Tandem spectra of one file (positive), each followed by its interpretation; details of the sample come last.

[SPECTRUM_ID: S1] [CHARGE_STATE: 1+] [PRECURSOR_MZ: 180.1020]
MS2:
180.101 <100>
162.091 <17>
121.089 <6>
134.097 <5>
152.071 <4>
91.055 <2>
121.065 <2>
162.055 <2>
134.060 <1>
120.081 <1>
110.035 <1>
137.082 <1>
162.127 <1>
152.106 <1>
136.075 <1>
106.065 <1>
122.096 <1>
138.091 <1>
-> C10H14NO2+; most likely C10H13NO2 as [M+H]+. No structure assigned. RT = 69 s.
Assigned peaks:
- 180.101: precursor
- 162.091: C10H12NO+ (H2O lost)
- 152.106: C9H14NO+ (CO lost)
- 152.071: C8H10NO2+ (C2H4 lost)
- 138.091: C8H12NO+ (C2H2O lost)
- 136.075: C8H10NO+ (C2H4O lost)
- 134.097: C9H12N+ (CH2O2 lost)
- 134.060: C8H8NO+ (C2H6O lost)
- 122.096: C8H12N+ (C2H2O2 lost)
- 121.089: C8H11N+•
- 121.065: C8H9O+ (C2H5NO lost)
- 120.081: C8H10N+ (C2H4O2 lost)
- 106.065: C7H8N+ (C3H6O2 lost)
- 91.055: C7H7+ (C3H7NO2 lost)
Candidates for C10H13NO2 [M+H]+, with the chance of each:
- fusaric acid, CCCCc1ccc(C(=O)O)nc1 (0.10)
- 3-(5-ethyl-2-pyridinyl)propanoic acid, CCc1ccc(CCC(=O)O)nc1 (0.04)
- something else (0.86)

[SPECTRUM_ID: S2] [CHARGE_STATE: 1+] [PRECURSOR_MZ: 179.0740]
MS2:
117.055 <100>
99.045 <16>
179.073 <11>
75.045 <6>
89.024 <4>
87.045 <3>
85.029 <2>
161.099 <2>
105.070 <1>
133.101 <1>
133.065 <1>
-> [M]+ of C7H15O3S: (4-carboxy-3-hydroxybutyl)-dimethylsulfanium, C[S+](C)CCC(O)CC(=O)O, or an isomer much like it. RT = 42 s.
Assigned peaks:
- 179.073: precursor
- 117.055: C5H9O3+ (C2H6S lost)
- 99.045: C5H7O2+ (C2H8OS lost)
- 89.024: C3H5O3+ (C4H10S lost)
- 75.045: C3H7O2+

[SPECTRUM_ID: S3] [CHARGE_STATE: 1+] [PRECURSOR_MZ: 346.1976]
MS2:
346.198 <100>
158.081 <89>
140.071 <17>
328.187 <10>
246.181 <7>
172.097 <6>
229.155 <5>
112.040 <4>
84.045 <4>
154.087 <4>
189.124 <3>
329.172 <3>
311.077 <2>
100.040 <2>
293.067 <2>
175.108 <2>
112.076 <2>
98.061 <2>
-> C15H28N3O6+; most likely C15H27N3O6 as [M+H]+. No structure assigned. RT = 66 s.
Assigned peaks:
- 346.198: precursor
- 328.187: C15H26N3O5+ (H2O lost)
- 246.181: C11H24N3O3+
- 229.155: C11H21N2O3+
- 172.097: C8H14NO3+
- 158.081: C7H12NO3+
- 154.087: C8H12NO2+
- 140.071: C7H10NO2+
- 112.040: C5H6NO2+
- 84.045: C4H6NO+
Candidates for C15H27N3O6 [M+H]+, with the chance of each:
- O=C(O)CCC(=O)NCCCCNCCCNC(=O)CCC(=O)O (in silico) (0.22)
- something else (0.78)

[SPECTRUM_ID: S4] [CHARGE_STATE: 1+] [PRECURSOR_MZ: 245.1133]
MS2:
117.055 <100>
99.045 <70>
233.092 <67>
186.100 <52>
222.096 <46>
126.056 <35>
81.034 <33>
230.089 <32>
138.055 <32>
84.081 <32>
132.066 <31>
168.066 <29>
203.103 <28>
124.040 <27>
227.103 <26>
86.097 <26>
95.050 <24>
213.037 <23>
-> Composition C10H17N2O5+; not identified further. RT = 60 s.
Assigned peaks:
- 230.089: C9H14N2O5+•
- 227.103: C10H15N2O4+ (H2O lost)
- 203.103: C8H15N2O4+ (C2H2O lost)
- 168.066: C8H10NO3+ (C2H7NO2 lost)
- 138.055: C7H8NO2+
- 132.066: C5H10NO3+
- 126.056: C6H8NO2+
- 124.040: C6H6NO2+
- 117.055: C5H9O3+
- 99.045: C5H7O2+
- 95.050: C6H7O+
- 86.097: C5H12N+
- 84.081: C5H10N+
- 81.034: C5H5O+

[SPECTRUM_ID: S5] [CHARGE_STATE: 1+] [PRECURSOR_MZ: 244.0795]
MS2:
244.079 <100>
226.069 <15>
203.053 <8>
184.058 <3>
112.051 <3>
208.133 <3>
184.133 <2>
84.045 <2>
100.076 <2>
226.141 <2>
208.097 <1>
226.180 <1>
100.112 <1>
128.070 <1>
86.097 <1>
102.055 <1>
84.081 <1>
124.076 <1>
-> Composition C8H15NNaO6+; not identified further. RT = 48 s.
Assigned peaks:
- 244.079: precursor
- 226.069: C8H13NNaO5+ (H2O lost)
- 203.053: C6H12NaO6+ (C2H3N lost)
- 184.058: C6H11NNaO4+ (C2H4O2 lost)
- 128.070: C6H10NO2+
- 124.076: C7H10NO+
- 102.055: C4H8NO2+
- 100.076: C5H10NO+
- 86.097: C5H12N+
- 84.081: C5H10N+
- 84.045: C4H6NO+

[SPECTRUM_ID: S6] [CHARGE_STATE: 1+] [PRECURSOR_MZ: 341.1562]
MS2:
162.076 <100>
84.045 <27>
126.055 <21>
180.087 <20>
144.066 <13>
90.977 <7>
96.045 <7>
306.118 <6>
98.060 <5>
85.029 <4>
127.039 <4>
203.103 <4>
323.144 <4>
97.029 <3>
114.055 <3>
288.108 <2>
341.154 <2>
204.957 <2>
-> C12H25N2O9+; most likely C12H24N2O9 as [M+H]+. No structure assigned. RT = 37 s.
Assigned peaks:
- 341.154: precursor
- 180.087: C6H14NO5+
- 162.076: C6H12NO4+
- 144.066: C6H10NO3+
- 126.055: C6H8NO2+
- 98.060: C5H8NO+
- 96.045: C5H6NO+
- 85.029: C4H5O2+
- 84.045: C4H6NO+

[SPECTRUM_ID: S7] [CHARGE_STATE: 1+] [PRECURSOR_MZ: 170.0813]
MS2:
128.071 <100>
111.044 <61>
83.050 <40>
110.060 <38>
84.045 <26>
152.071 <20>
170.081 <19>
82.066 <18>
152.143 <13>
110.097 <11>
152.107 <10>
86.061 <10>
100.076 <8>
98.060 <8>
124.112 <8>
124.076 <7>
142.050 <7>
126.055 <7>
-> Level 3: related to the [M+H]+ ion of 2-Acetamidophenol, CC(=O)Nc1ccccc1O, with +H2O (+18.0106 Da). That gives C8H12NO3+. The scaffold is a hypothesis. RT = 56 s.
Assigned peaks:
- 170.081: precursor
- 152.071: C8H10NO2+ (H2O lost)
- 128.071: C6H10NO2+ (C2H2O lost)
- 111.044: C6H7O2+ (C2H5NO lost)
- 110.060: C6H8NO+ (C2H4O2 lost)
- 100.076: C5H10NO+ (C3H2O2 lost)
- 98.060: C5H8NO+ (C3H4O2 lost)
- 83.050: C5H7O+ (C3H5NO2 lost)
- 82.066: C5H8N+ (C3H4O3 lost)

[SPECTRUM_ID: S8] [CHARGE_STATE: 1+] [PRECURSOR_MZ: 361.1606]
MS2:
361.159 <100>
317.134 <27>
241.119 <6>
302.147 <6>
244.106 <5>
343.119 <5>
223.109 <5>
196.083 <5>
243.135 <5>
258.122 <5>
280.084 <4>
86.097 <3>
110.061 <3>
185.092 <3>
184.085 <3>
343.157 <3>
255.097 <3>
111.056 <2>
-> C15H25N2O8+; most likely C15H24N2O8 as [M+H]+. No structure assigned. Class: Carboxylic acids and derivatives. RT = 67 s.
Assigned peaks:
- 361.159: precursor
- 317.134: C13H21N2O7+ (C2H4O lost)
- 302.147: C13H22N2O6+•
- 258.122: C11H18N2O5+•
- 255.097: C11H15N2O5+
- 244.106: C10H16N2O5+•
- 243.135: C11H19N2O4+
- 241.119: C11H17N2O4+
- 223.109: C11H15N2O3+
- 185.092: C8H13N2O3+
- 184.085: C8H12N2O3+•
- 111.056: C5H7N2O+
- 110.061: C6H8NO+
- 86.097: C5H12N+
Candidates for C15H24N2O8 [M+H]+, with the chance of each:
- COC1=C(NC(C(=O)O)C(C)O)CC(O)(CO)CC1=NC=C(O)CO (in silico) (0.18)
- COC1=C(NCC(C)=O)CC(O)(CO)C(O)C1=NC(C(=O)O)C(C)O (0.05)
- something else (0.77)

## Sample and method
Source given for the study: environmental samples
Mass spectrometer: Q Exactive
Preparation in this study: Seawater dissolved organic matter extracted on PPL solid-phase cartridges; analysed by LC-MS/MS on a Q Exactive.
Run details: extract: PPL solid phase extraction; material: seawater dissolved organic matter (PPL extract); setting: coastal survey (SMART)
Study: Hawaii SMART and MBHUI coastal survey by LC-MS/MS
